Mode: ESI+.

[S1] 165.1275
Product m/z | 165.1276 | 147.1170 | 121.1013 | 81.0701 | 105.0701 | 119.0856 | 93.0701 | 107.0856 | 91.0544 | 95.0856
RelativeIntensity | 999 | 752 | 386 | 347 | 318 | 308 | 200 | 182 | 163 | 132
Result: Ion formula C11H17O+; adduct and structure open. Likely class: Organooxygen compounds. RT = 4.0 min.
Fragment ions: 81.0701 C6H9+ (C5H8O lost); 91.0544 C7H7+ (C4H10O lost); 93.0701 C7H9+ (C4H8O lost); 95.0856 C7H11+ (C4H6O lost); 105.0701 C8H9+ (C3H8O lost); 107.0856 C8H11+ (C3H6O lost); 119.0856 C9H11+ (C2H6O lost); 121.1013 C9H13+ (C2H4O lost); 147.1170 C11H15+ (H2O lost); 165.1276 precursor

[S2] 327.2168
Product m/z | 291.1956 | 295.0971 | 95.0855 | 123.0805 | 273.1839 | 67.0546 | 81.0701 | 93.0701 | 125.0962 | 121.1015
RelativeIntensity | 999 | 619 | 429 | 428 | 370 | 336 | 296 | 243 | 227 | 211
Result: Ion formula C18H31O5+; adduct and structure open. RT = 4.0 min.
Fragment ions: 67.0546 C5H7+; 81.0701 C6H9+; 93.0701 C7H9+; 95.0855 C7H11+; 121.1015 C9H13+; 123.0805 C8H11O+; 125.0962 C8H13O+; 291.1956 C18H27O3+ (2 H2O lost)

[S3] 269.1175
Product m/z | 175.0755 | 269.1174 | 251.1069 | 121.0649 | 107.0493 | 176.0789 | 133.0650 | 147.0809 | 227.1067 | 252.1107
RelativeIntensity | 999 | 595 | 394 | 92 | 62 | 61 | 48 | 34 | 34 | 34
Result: Ion formula C17H17O3+; adduct and structure open. RT = 4.0 min.
Fragment ions: 107.0493 C7H7O+; 121.0649 C8H9O+; 133.0650 C9H9O+; 175.0755 C11H11O2+ (C6H6O lost); 251.1069 C17H15O2+ (H2O lost); 269.1174 precursor

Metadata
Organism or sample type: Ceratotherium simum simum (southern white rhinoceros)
MS platform: Q Exactive
Preparation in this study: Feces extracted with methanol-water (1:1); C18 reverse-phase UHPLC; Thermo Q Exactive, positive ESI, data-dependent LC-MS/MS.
Setting: zoo
Method: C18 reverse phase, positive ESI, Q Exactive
Health: healthy
Latitude and longitude as deposited: 32.88 N, 117.23 W
Material: feces
Extract: methanol-water (1:1)
Sex: female
Dataset: SD Zoo - Rhino fecal samples 2019
MassIVE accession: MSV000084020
